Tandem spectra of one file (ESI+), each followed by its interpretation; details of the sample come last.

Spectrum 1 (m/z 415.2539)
S, above 33% of base peak: [89.0598 [C4H9O2+ (piece *CCOCCO)] 133.0861 [C6H13O3+ (piece *CCOCCOCCO)]]
M, 8-33%: [70.0655 177.1124 [C8H17O4+ (piece *CCOCCOCCOCCO)]]
W, below 8%: [84.0810 86.0965 87.0442 [C4H7O2+] 107.0704 116.0708 300.1710]
ID: Nonaethylene glycol, OCCOCCOCCOCCOCCOCCOCCOCCOCCO; C18H38O10, [M+H]+. No standard was run. Likely class: Organooxygen compounds. Confidence 0.91. Elutes at 158 s.
Candidates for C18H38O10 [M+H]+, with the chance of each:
- Nonaethylene glycol, OCCOCCOCCOCCOCCOCCOCCOCCOCCO, p=91%
- other, p=9%

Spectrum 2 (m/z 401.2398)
S, above 33% of base peak: [84.0810 [C5H10N+] 102.0914 [C5H12NO+] 201.1235 [C9H17N2O3+]]
M, 8-33%: [100.0394 [C4H6NO2+] 138.0914 [C8H12NO+] 154.0864 [C8H12NO2+] 165.1025 [C9H13N2O+] 183.1130 [C9H15N2O2+] 401.2398 [C18H33N4O6+ (precursor)]]
W, below 8%: [137.1074 [C8H13N2+]]
ID: Tentative: Bisucaberin (C18H32N4O6, [M+H]+), C1CCCN(O)C(=O)CCC(=O)NCCCCCN(O)C(=O)CCC(=O)NC1, or a close isomer. Compound class: Phenylpropanoids and polyketides / Macrolactams. Elutes at 178 s.

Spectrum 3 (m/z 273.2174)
S, above 33% of base peak: [84.0810 [C5H10N+] 129.1024 [C6H13N2O+] 130.0864 [C6H12NO2+ (piece *C(CCCCN)C(=O)O)] 273.2176 [C14H29N2O3+ (precursor)]]
M, 8-33%: [57.0704 [C4H9+ (piece *CCCC)] 147.1129 [C6H15N2O2+ (piece *NC(CCCCN)C(=O)O)]]
W, below 8%: [127.1119 [C8H15O+ (piece *C(=O)CCCCCCC)] 210.1855 [C13H24NO+ loss of CH5NO2] 237.1964 [C14H25N2O+ loss of 2 H2O] 255.2070 [C14H27N2O2+ loss of H2O]]
ID: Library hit: Lys-C8:0; C14H28N2O3; [M+H]+; CCCCCCCC(=O)NC(CCCCN)C(=O)O. A positional isomer or stereoisomer could give the same spectrum. Elutes at 194 s.

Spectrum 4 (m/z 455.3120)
S, above 33% of base peak: [70.0656 [C4H8N+] 84.0810 [C5H10N+] 437.3021 [C24H41N2O5+ loss of H2O] 455.3126 [C24H43N2O6+ (precursor)]]
M, 8-33%: [86.0966 [C5H12N+] 128.0707 [C6H10NO2+] 130.0865 [C6H12NO2+] 229.1553 [C11H21N2O3+] 290.2116 [C18H28NO2+] 392.2796 [C23H38NO4+ loss of CH5NO2]]
ID: C24H43N2O6+; most likely C24H42N2O6 as [M+H]+. No structure assigned. Confidence 0.78. Elutes at 239 s.

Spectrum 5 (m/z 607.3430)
S, above 33% of base peak: [70.0655 [C4H8N+] 197.1286 [C10H17N2O2+] 213.1237 [C10H17N2O3+] 307.2108 607.3436 [C27H48N6NaO8+ (precursor)]]
M, 8-33%: [169.1337 [C9H17N2O+] 296.1973 [C15H26N3O3+] 395.2663 507.3260 [C23H44N6NaO5+]]
W, below 8%: [116.0708 [C5H10NO2+]]
ID: C27H48N6NaO8+; most likely C27H48N6O8 as [M+Na]+. No structure assigned. Likely class: Macrolactams. This ion alone may not settle the call. Confidence 0.93. Elutes at 175 s.

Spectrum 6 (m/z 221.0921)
S, above 33% of base peak: [158.0603 [C10H8NO+ loss of CH5NO2] 175.0868 [C10H11N2O+ loss of CH2O2]]
M, 8-33%: [130.0652 [C9H8N+ loss of C2H5NO3] 132.0445 [C8H6NO+ loss of C3H7NO2] 157.0762 [C10H9N2+ loss of CH2O2 + H2O] 203.0817 [C11H11N2O2+ loss of H2O] 221.0924 [C11H13N2O3+ (precursor)]]
W, below 8%: [89.0598 148.0758 204.0659 [C11H10NO3+ loss of NH3]]
ID: C11H13N2O3+; most likely C11H12N2O3 as [M+H]+. No structure assigned. Likely class: Indoles and derivatives. Confidence 0.97. Elutes at 165 s.
Candidates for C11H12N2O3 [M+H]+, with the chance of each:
- Oxindolylalanine, NC(CC1C(=O)Nc2ccccc21)C(=O)O, p=57%
- O=C(O)C1CC2c3ccccc3NOC2N1, p=4%
- 2-(3-amino-2-oxo-3,4-dihydro-1H-quinolin-4-yl)acetic acid, NC1C(=O)Nc2ccccc2C1CC(=O)O, p=4%
- O=C(O)C1CC2(O)c3ccccc3NC2N1, p=3%
- other, p=32%

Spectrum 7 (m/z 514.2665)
S, above 33% of base peak: [70.0655 [C4H8N+] 116.0707 [C5H10NO2+] 173.0923 [C7H13N2O3+] 270.1452 [C12H20N3O4+]]
M, 8-33%: [155.0816 [C7H11N2O2+] 217.1339 [C13H17N2O+] 245.1286 [C14H17N2O2+]]
W, below 8%: [120.0810 [C8H10N+] 127.0867 [C6H11N2O+] 417.2137]
ID: Ion formula C26H36N5O6+; adduct and structure open. Likely class: Polypeptides. Confidence 1.00. Elutes at 163 s.

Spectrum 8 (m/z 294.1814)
S, above 33% of base peak: [152.1072 [C9H14NO+] 294.1816 [C15H24N3O3+ (precursor)]]
M, 8-33%: [84.0810 [C5H10N+]]
W, below 8%: [70.0655 99.0919 [C5H11N2+] 120.0807 129.1023 [C6H13N2O+]]
ID: Ion formula C15H24N3O3+; adduct and structure open. Confidence 0.99. Elutes at 157 s.

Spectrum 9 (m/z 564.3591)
S, above 33% of base peak: [89.0599 [C4H9O2+] 133.0861 [C6H13O3+]]
M, 8-33%: [87.0443 [C4H7O2+] 177.1125 [C8H17O4+]]
W, below 8%: [70.0656 107.0705 131.0704 [C6H11O3+] 221.1387 [C10H21O5+] 547.3317 [C24H51O13+ loss of NH3]]
ID: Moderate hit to dodecaethylene glycol, OCCOCCOCCOCCOCCOCCOCCOCCOCCOCCOCCOCCO; C24H50O13 as [M+NH4]+. The formula is firmer than the structure. Class: Organic oxygen compounds > Organooxygen compounds. Elutes at 178 s.

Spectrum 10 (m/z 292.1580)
S, above 33% of base peak: [74.0240 [C2H4NO2+] 166.0534 [C5H12NO3S+] 228.1597 [C12H22NO3+ loss of CH4OS]]
M, 8-33%: [56.0500 [C3H6N+] 75.0266 [C3H7S+] 149.0268 [C5H9O3S+] 182.1541 [C11H20NO+]]
W, below 8%: [57.0704 [C4H9+] 102.0551 [C4H8NO2+] 127.1118 [C8H15O+]]
ID: C13H26NO4S+; most likely C13H25NO4S as [M+H]+. No structure assigned. Likely class: Carboxylic acids and derivatives. Confidence 0.99. Elutes at 224 s.
Candidates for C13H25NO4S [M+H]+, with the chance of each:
- CCCCCCCC(=O)NC(CCS(C)=O)C(=O)O (in silico), p=22%
- other, p=78%

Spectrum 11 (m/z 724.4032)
S, above 33% of base peak: [70.0655 [C4H8N+] 155.0816 [C7H11N2O2+] 183.1494 [C10H19N2O+] 337.2238 365.2188 480.2821 [C23H38N5O6+]]
M, 8-33%: [211.1443 [C11H19N2O2+] 217.1339 [C13H17N2O+] 240.1709 [C12H22N3O2+] 252.1346 [C12H18N3O3+]]
ID: C37H54N7O8+; most likely C37H53N7O8 as [M+H]+. No structure assigned. Likely class: Polypeptides. Confidence 0.99. Elutes at 199 s.
Candidates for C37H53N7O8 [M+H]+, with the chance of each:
- CCC(C)C(NC(=O)C1CCCN1C(=O)CNC(=O)C1CCCN1C(=O)C(Cc1ccccc1)NC(=O)C1CCCN1)C(=O)N1CCCC1C(=O)O (in silico), p=9%
- CC(C)CC(NC(=O)C1CCCN1C(=O)CNC(=O)C1CCCN1C(=O)C(Cc1ccccc1)NC(=O)C1CCCN1)C(=O)N1CCCC1C(=O)O (in silico), p=3%
- other, p=88%

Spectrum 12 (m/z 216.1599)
S, above 33% of base peak: [72.0811 [C4H10N+] 118.0863 [C5H12NO2+ loss of C6H10O]]
M, 8-33%: [71.0859 [C5H11+] 99.0805 [C6H11O+]]
W, below 8%: [55.0548 170.1541 [C10H20NO+ loss of CH2O2]]
ID: C11H22NO3+; most likely C11H21NO3 as [M+H]+. No structure assigned. Likely class: Carboxylic acids and derivatives. Confidence 0.99. Elutes at 236 s.

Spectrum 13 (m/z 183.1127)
S, above 33% of base peak: [183.1130 [C9H15N2O2+ (precursor)]]
M, 8-33%: [84.0810 [C5H10N+ loss of C4H5NO2] 100.0394 [C4H6NO2+ loss of C5H9N] 154.0864 [C8H12NO2+ loss of CH3N] 165.1025 [C9H13N2O+ loss of H2O]]
W, below 8%: [69.0703 [C5H9+] 111.0918 [C6H11N2+ loss of C3H4O2] 112.0394 [C5H6NO2+ loss of C4H9N] 115.0504 [C4H7N2O2+ loss of C5H8] 138.0915 [C8H12NO+ loss of CH3NO]]
ID: Ion formula C9H15N2O2+; adduct and structure open. Confidence 0.98. Elutes at 179 s.

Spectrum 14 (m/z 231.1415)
S, above 33% of base peak: [69.0703 [C5H9+] 83.0857 [C6H11+] 231.1416 [C12H23O2S+ (precursor)]]
M, 8-33%: [55.0548 [C4H7+] 61.0112 [C2H5S+] 67.0546 [C5H7+] 81.0701 [C6H9+] 97.1013 [C7H13+] 149.1327 [C11H17+ loss of CH6O2S] 203.1466 [C11H23OS+ loss of CO]]
ID: Ion formula C12H23O2S+; adduct and structure open. Confidence 1.00. Elutes at 239 s.

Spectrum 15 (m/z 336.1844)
S, above 33% of base peak: [56.0500 [C3H6N+] 74.0240 [C2H4NO2+] 166.0534 [C5H12NO3S+] 254.1754 [C14H24NO3+ loss of CH6O2S] 272.1859 [C14H26NO4+ loss of CH4OS]]
M, 8-33%: [75.0266 [C3H7S+] 98.0602 [C5H8NO+] 144.0656 [C6H10NO3+] 149.0270 [C5H9O3S+] 208.1697 [C13H22NO+]]
ID: C15H30NO5S+; most likely C15H29NO5S as [M+H]+. No structure assigned. Likely class: Carboxylic acids and derivatives. Confidence 0.98. Elutes at 237 s.
Candidates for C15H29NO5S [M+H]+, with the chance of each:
- CCCCCCCC(O)CC(=O)NC(CCS(C)=O)C(=O)O (in silico), p=21%
- other, p=79%

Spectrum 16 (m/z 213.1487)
S, above 33% of base peak: [71.0859 [C5H11+] 99.0806 [C6H11O+] 149.1327 [C11H17+ loss of CH2O2 + H2O] 167.1432 [C11H19O+ loss of CH2O2]]
M, 8-33%: [79.0545 [C6H7+] 81.0701 [C6H9+] 93.0700 [C7H9+] 107.0856 [C8H11+] 195.1381 [C12H19O2+ loss of H2O] 213.1484 [C12H21O3+ (precursor)]]
ID: Ion formula C12H21O3+; adduct and structure open. Confidence 1.00. Elutes at 242 s.

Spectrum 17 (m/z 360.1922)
S, above 33% of base peak: [70.0655 [C4H8N+] 84.0810 [C5H10N+] 263.1393 [C14H19N2O3+ loss of C5H7NO]]
M, 8-33%: [210.1855 217.1340 [C13H17N2O+] 360.1924 [C19H26N3O4+ (precursor)]]
W, below 8%: [98.0602 [C5H8NO+] 120.0809 [C8H10N+] 126.0551 [C6H8NO2+] 245.1290 [C14H17N2O2+]]
ID: Ion formula C19H26N3O4+; adduct and structure open. Likely class: Polypeptides. Confidence 1.00. Elutes at 192 s.

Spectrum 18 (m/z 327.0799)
S, above 33% of base peak: [250.0867 [C16H12NO2+ loss of CH3NOS] 285.0697 [C15H13N2O2S+ loss of C2H2O] 310.0537 [C17H12NO3S+ loss of NH3] 327.0804 [C17H15N2O3S+ (precursor)]]
M, 8-33%: [225.0790 [C14H11NO2+•] 242.0638 [C14H12NOS+ loss of C3H3NO2] 254.1054 [C15H14N2O2+•] 284.0747 [C16H14NO2S+ loss of HNCO] 293.0924 [C17H13N2O3+ loss of H2S] 298.0537 [C16H12NO3S+ loss of CH3N]]
ID: C17H15N2O3S+; most likely C17H14N2O3S as [M+H]+. No structure assigned. Confidence 0.95. Elutes at 206 s.

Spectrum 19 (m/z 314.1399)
S, above 33% of base peak: [250.1417 [C12H21NNaO3+ loss of CH4OS] 314.1400 [C13H25NNaO4S+ (precursor)]]
M, 8-33%: [124.0370 [C4H7NNaO2+] 188.0353 [C5H11NNaO3S+] 223.1182]
W, below 8%: [70.0655 96.0056 139.0240 152.0319 [C5H7NNaO3+] 296.1290]
ID: C13H25NNaO4S+; most likely C13H25NO4S as [M+Na]+. No structure assigned. Likely class: Carboxylic acids and derivatives. Confidence 0.97. Elutes at 225 s.
Candidates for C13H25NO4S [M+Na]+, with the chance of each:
- CCCCCCCC(=O)NC(CCS(C)=O)C(=O)O (in silico), p=17%
- other, p=83%

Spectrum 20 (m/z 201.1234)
S, above 33% of base peak: [84.0810 [C5H10N+] 100.0394 [C4H6NO2+] 102.0915 [C5H12NO+ loss of C4H5NO2] 201.1236 [C9H17N2O3+ (precursor)]]
M, 8-33%: [84.0446 [C4H6NO+] 112.0394 [C5H6NO2+ loss of C4H11NO] 137.1075 [C8H13N2+ loss of CH2O2 + H2O] 138.0916 [C8H12NO+ loss of CH5NO2] 154.0865 [C8H12NO2+ loss of CH5NO] 165.1025 [C9H13N2O+ loss of 2 H2O]]
ID: Ion formula C9H17N2O3+; adduct and structure open. May be an in-source fragment. Confidence 0.99. Elutes at 174 s.

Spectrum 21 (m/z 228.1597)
S, above 33% of base peak: [182.1541 [C11H20NO+ loss of CH2O2] 228.1598 [C12H22NO3+ (precursor)]]
M, 8-33%: [152.1436 [C10H18N+ loss of C2H4O3]]
W, below 8%: [56.0500 57.0704 [C4H9+] 67.0547 74.0603 109.1012 [C8H13+] 126.1281 127.1118 [C8H15O+]]
ID: Ion formula C12H22NO3+; adduct and structure open. Likely class: Carboxylic acids and derivatives. Confidence 1.00. Elutes at 224 s.

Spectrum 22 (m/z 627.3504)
S, above 33% of base peak: [70.0655 [C4H8N+] 155.0817 [C7H11N2O2+] 183.1494 [C10H19N2O+]]
M, 8-33%: [120.0809 [C8H10N+] 127.0867 [C6H11N2O+] 217.1339 [C13H17N2O+] 268.1660 [C13H22N3O3+] 337.2239 [C17H29N4O3+] 365.2188 [C18H29N4O4+] 512.2876 [C27H38N5O5+]]
ID: C32H47N6O7+; most likely C32H46N6O7 as [M+H]+. No structure assigned. Likely class: Polypeptides. Confidence 0.95. Elutes at 193 s.
Candidates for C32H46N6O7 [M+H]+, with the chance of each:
- Isoleucine, L-prolyl-phenylalanyl-prolylglycyl-prolyl-, CCC(C)C(NC(=O)C1CCCN1C(=O)CNC(=O)C1CCCN1C(=O)C(Cc1ccccc1)NC(=O)C1CCCN1)C(=O)O, p=14%
- CC(C)CC(NC(=O)C1CCCN1C(=O)CNC(=O)C1CCCN1C(=O)C(N)Cc1ccccc1)C(=O)N1CCCC1C(=O)O (in silico), p=5%
- CCC(C)C(NC(=O)C1CCCN1C(=O)CNC(=O)C1CCCN1C(=O)C(N)Cc1ccccc1)C(=O)N1CCCC1C(=O)O (in silico), p=3%
- other, p=78%

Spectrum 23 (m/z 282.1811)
S, above 33% of base peak: [100.0758 [C5H10NO+] 124.0759 [C7H10NO+]]
M, 8-33%: [70.0656 [C4H8N+] 84.0810 [C5H10N+] 282.1814 [C14H24N3O3+ (precursor)]]
W, below 8%: [86.0966 [C5H12N+] 106.0652 116.0707 [C5H10NO2+] 133.0609 [C4H9N2O3+] 237.1598 [C13H21N2O2+ loss of CH3NO]]
ID: C14H24N3O3+; most likely C14H23N3O3 as [M+H]+. No structure assigned. Confidence 0.92. Elutes at 184 s.
Candidates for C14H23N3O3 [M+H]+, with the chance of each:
- CN(C)C1(Cc2cc(CN3CCOCC3)on2)COC1, p=21%
- other, p=79%

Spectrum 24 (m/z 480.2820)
S, above 33% of base peak: [70.0655 [C4H8N+] 155.0817 [C7H11N2O2+] 183.1494 [C10H19N2O+] 337.2238 [C17H29N4O3+] 365.2188 [C18H29N4O4+]]
M, 8-33%: [127.0867 [C6H11N2O+] 211.1444 [C11H19N2O2+] 240.1709 [C12H22N3O2+] 252.1346 [C12H18N3O3+] 480.2824 [C23H38N5O6+ (precursor)]]
ID: C23H38N5O6+; most likely C23H37N5O6 as [M+H]+. No structure assigned. Likely class: Polypeptides. Confidence 1.00. Elutes at 159 s.
Candidates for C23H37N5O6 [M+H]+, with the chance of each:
- CCC(C)C(NC(=O)C1CCCN1C(=O)CNC(=O)C1CCCN1)C(=O)N1CCCC1C(=O)O, p=51%
- CC(C)CC(NC(=O)C1CCCN1C(=O)CNC(=O)C1CCCN1)C(=O)N1CCCC1C(=O)O (in silico), p=3%
- other, p=46%

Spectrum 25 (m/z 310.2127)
S, above 33% of base peak: [110.0714 [C5H8N3+ histidine immonium] 156.0770 [C6H10N3O2+ (piece *NC(Cc1c[nH]cn1)C(=O)O)]]
M, 8-33%: [72.0811 310.2126 [C16H28N3O3+ (precursor)]]
W, below 8%: [95.0605 [C5H7N2+] 264.2074 [C15H26N3O+ loss of CH2O2] 292.2022 [C16H26N3O2+ loss of H2O]]
ID: Neutral formula C16H27N3O3 ([M+H]+); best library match C10:0 N-Acyl Histidine, SMILES CCCCCCCCCC(=O)NC(Cc1c[nH]cn1)C(=O)O. Elutes at 242 s.

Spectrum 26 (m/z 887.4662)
S, above 33% of base peak: [70.0655 [C4H8N+] 155.0817 [C7H11N2O2+] 183.1494 [C10H19N2O+] 337.2238]
M, 8-33%: [120.0809 [C8H10N+] 136.0758 [C8H10NO+] 217.1340 [C13H17N2O+] 233.1288 [C13H17N2O2+] 252.1346 [C12H18N3O3+] 365.2190]
ID: C46H63N8O10+; most likely C46H62N8O10 as [M+H]+. No structure assigned. Likely class: Carboxylic acids and derivatives. Confidence 0.97. Elutes at 216 s.
Candidates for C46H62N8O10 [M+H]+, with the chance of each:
- CCC(C)C(NC(=O)C1CCCN1C(=O)CNC(=O)C1CCCN1C(=O)C(Cc1ccccc1)NC(=O)C1CCCN1C(=O)C(N)Cc1ccc(O)cc1)C(=O)N1CCCC1C(=O)O, p=49%
- CC(C)CC(NC(=O)C1CCCN1C(=O)CNC(=O)C1CCCN1C(=O)C(Cc1ccccc1)NC(=O)C1CCCN1C(=O)C(N)Cc1ccc(O)cc1)C(=O)N1CCCC1C(=O)O (in silico), p=4%
- other, p=47%

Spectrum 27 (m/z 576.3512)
S, above 33% of base peak: [70.0655 [C4H8N+] 86.0965 [C5H12N+] 110.0714 [C5H8N3+] 116.0707 [C5H10NO2+] 183.1493 [C10H19N2O+] 211.1442 [C11H19N2O2+] 223.1555 [C11H19N4O+] 251.1505 [C12H19N4O2+] 326.2077 [C16H28N3O4+]]
M, 8-33%: [178.1340 [C10H16N3+]]
ID: C28H46N7O6+; most likely C28H45N7O6 as [M+H]+. No structure assigned. Likely class: Polypeptides. Confidence 1.00. Elutes at 168 s.
Candidates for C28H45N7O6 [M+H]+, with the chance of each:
- CC(C)CC(NC(=O)C1CCCN1C(=O)C(CC(C)C)NC(=O)C(N)Cc1cnc[nH]1)C(=O)N1CCCC1C(=O)O, p=30%
- CC(C)CC(N)C(=O)NC(Cc1cnc[nH]1)C(=O)N1CCCC1C(=O)NC(CC(C)C)C(=O)N1CCCC1C(=O)O (in silico), p=4%
- other, p=66%

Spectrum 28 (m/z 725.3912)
S, above 33% of base peak: [70.0655 [C4H8N+] 201.1235 [C9H17N2O3+] 263.1394 [C14H19N2O3+]]
M, 8-33%: [72.0811 [C4H10N+] 136.0758 [C8H10NO+] 173.1286 [C8H17N2O2+] 300.1921 [C14H26N3O4+] 426.2024 [C23H28N3O5+]]
W, below 8%: [84.0810 [C5H10N+] 86.0966 [C5H12N+]]
ID: C37H53N6O9+; most likely C37H52N6O9 as [M+H]+. No structure assigned. Likely class: Carboxylic acids and derivatives. Confidence 0.97. Elutes at 218 s.
Candidates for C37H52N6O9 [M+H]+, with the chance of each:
- CC(C)CC(NC(=O)C(N)CO)C(=O)NC(C(=O)NC(Cc1ccc(O)cc1)C(=O)N1CCCC1C(=O)NC(Cc1ccccc1)C(=O)O)C(C)C (in silico), p=17%
- CCC(C)C(NC(=O)C(N)CO)C(=O)NC(C(=O)NC(Cc1ccc(O)cc1)C(=O)N1CCCC1C(=O)NC(Cc1ccccc1)C(=O)O)C(C)C (in silico), p=5%
- other, p=78%

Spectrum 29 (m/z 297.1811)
S, above 33% of base peak: [130.0500 [C5H8NO3+]]
M, 8-33%: [81.0701 [C6H9+] 83.0606 [C4H7N2+] 84.0446 [C4H6NO+] 129.0660 [C5H9N2O2+] 147.0765 [C5H11N2O3+]]
W, below 8%: [101.0711 [C4H9N2O+] 109.1013 [C8H13+] 133.1013 [C10H13+] 151.1119 [C10H15O+]]
ID: C15H25N2O4+; most likely C15H24N2O4 as [M+H]+. No structure assigned. Likely class: Carboxylic acids and derivatives. Confidence 0.74. Elutes at 240 s.

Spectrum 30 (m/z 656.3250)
S, above 33% of base peak: [70.0655 [C4H8N+] 244.1295 [C10H18N3O4+]]
M, 8-33%: [86.0966 [C5H12N+] 115.0868 [C5H11N2O+] 147.0766 [C5H11N2O3+] 213.0872 [C9H13N2O4+] 282.1087 [C12H16N3O5+] 300.1192 [C12H18N3O6+] 385.2089 [C17H29N4O6+]]
W, below 8%: [413.2034]
ID: C28H46N7O11+; most likely C28H45N7O11 as [M+H]+. No structure assigned. Likely class: Polypeptides. Confidence 0.99. Elutes at 203 s.

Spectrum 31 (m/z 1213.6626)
S, above 33% of base peak: [70.0655 [C4H8N+] 136.0760 [C8H10NO+] 155.0818 [C7H11N2O2+] 183.1496 [C10H19N2O+] 217.1342 [C13H17N2O+] 230.1138 [C9H16N3O4+] 337.2237]
M, 8-33%: [86.0966 [C5H12N+] 252.1346 [C12H18N3O3+] 365.2193]
ID: Ion formula C61H89N12O14+; adduct and structure open. Confidence 0.98. Elutes at 223 s.

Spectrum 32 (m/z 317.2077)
S, above 33% of base peak: [130.0500 [C5H8NO3+]]
M, 8-33%: [69.0703 [C5H9+] 84.0446 [C4H6NO+] 101.0710 [C4H9N2O+] 129.0660 [C5H9N2O2+] 147.0765 [C5H11N2O3+] 153.1275 [C10H17O+] 170.1541 [C10H20NO+] 188.1647 [C10H22NO2+] 282.1702 [C15H24NO4+ loss of H2O + NH3]]
ID: C15H29N2O5+; most likely C15H28N2O5 as [M+H]+. No structure assigned. Likely class: Carboxylic acids and derivatives. Confidence 1.00. Elutes at 234 s.
Candidates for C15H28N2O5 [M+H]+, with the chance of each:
- 3-hydroxydecanoyl glutamine, CCCCCCCC(O)CC(=O)NC(CCC(N)=O)C(=O)O (in silico), p=12%
- NC(=O)CCC(NC(=O)CCCCCCCCCO)C(=O)O (in silico), p=3%
- other, p=85%

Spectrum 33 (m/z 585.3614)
S, above 33% of base peak: [84.0810 [C5H10N+] 100.0395 [C4H6NO2+] 168.1022 [C9H14NO2+] 201.1236 [C9H17N2O3+] 267.1343 [C13H19N2O4+] 385.2453 [C18H33N4O5+] 585.3615 [C27H49N6O8+ (precursor)]]
M, 8-33%: [102.0915 [C5H12NO+] 183.1131 [C9H15N2O2+] 185.1287 [C9H17N2O2+]]
ID: C27H49N6O8+; most likely C27H48N6O8 as [M+H]+. No structure assigned. Likely class: Macrolactams. Confidence 0.99. Elutes at 175 s.
Candidates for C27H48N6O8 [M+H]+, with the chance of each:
- dehydroxynocardamine, O=C1CCC(O)=NCCCCCN=C(O)CCC(O)=NCCCCCN(O)C(=O)CCC(O)=NCCCCCN1O, p=30%
- O=C1CCC(=O)NCCCCCN(O)C(=O)CCC(=O)NCCCCCNC(=O)CCC(=O)N(O)CCCCCN1 (in silico), p=9%
- other, p=61%

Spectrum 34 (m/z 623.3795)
S, above 33% of base peak: [70.0655 [C4H8N+] 413.2400 [C19H33N4O6+]]
M, 8-33%: [86.0966 [C5H12N+] 126.0551 [C6H8NO2+] 171.1130 [C8H15N2O2+] 183.1494 [C10H19N2O+] 199.1078 [C9H15N2O3+] 211.1443 [C11H19N2O2+] 219.1343 [C9H19N2O4+] 316.1869 [C14H26N3O5+]]
ID: C30H51N6O8+; most likely C30H50N6O8 as [M+H]+. No structure assigned. Likely class: Polypeptides. Confidence 0.98. Elutes at 167 s.
Candidates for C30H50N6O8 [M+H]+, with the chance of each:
- CCC(C)C(NC(=O)C1CCCN1)C(=O)N1CCCC1C(=O)N1CCCC1C(=O)NC(C(=O)NC(C(=O)O)C(C)C)C(C)O (in silico), p=15%
- other, p=85%

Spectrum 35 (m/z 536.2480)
S, above 33% of base peak: [70.0655 [C4H8N+] 536.2480 [C26H35N5NaO6+ (precursor)]]
M, 8-33%: [84.0810 [C5H10N+] 86.0966 [C5H12N+] 120.0809 [C8H10N+] 129.1024 [C6H13N2O+] 195.0743 [C7H12N2NaO3+] 292.1273 [C12H19N3NaO4+] 439.1955 [C21H28N4NaO5+ loss of C5H7NO]]
W, below 8%: [72.0812 [C4H10N+]]
ID: C26H35N5NaO6+; most likely C26H35N5O6 as [M+Na]+. No structure assigned. Likely class: Polypeptides. This ion alone may not settle the call. Confidence 0.93. Elutes at 162 s.

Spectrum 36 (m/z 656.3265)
S, above 33% of base peak: [70.0655 [C4H8N+] 244.1295 [C10H18N3O4+]]
M, 8-33%: [86.0966 [C5H12N+] 147.0766 [C5H11N2O3+] 213.0872 [C9H13N2O4+] 282.1087 [C12H16N3O5+] 300.1189 [C12H18N3O6+]]
W, below 8%: [84.0810 [C5H10N+] 115.0868 [C5H11N2O+] 263.1397 [C14H19N2O3+]]
ID: C28H46N7O11+; most likely C28H45N7O11 as [M+H]+. No structure assigned. Likely class: Polypeptides. Confidence 0.98. Elutes at 224 s.

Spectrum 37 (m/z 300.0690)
S, above 33% of base peak: [242.0399 [C14H10O2S+•] 252.0658 [C15H10NO3+ loss of CH4S] 257.0634 [C15H13O2S+ loss of HNCO] 300.0692 [C16H14NO3S+ (precursor)]]
M, 8-33%: [208.0760 [C14H10NO+ loss of C2H4O2S] 209.0598 [C14H9O2+ loss of C2H5NOS] 243.0477 [C14H11O2S+ loss of C2H3NO] 253.0736 [C15H11NO3+•] 271.0427 [C15H11O3S+ loss of CH3N] 285.0458 [C15H11NO3S+•]]
ID: Ion formula C16H14NO3S+; adduct and structure open. Confidence 0.99. Elutes at 243 s.

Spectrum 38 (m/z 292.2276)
S, above 33% of base peak: [292.2274 [C18H30NO2+ (precursor)]]
M, 8-33%: [135.1169 [C10H15+] 153.1275 [C10H17O+] 166.0534 228.1597 274.2166 [C18H28NO+ loss of H2O]]
W, below 8%: [69.0703 [C5H9+] 74.0240 [C2H4NO2+] 171.1380 [C10H19O2+] 275.1315]
ID: C18H30NO2+; most likely C18H29NO2 as [M+H]+. No structure assigned. Confidence 0.92. Elutes at 235 s.

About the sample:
Source given for the study: Bacteria
Mass spectrometer: Q Exactive
Strain: JB182
Project: Cheese culture extracts 20190516
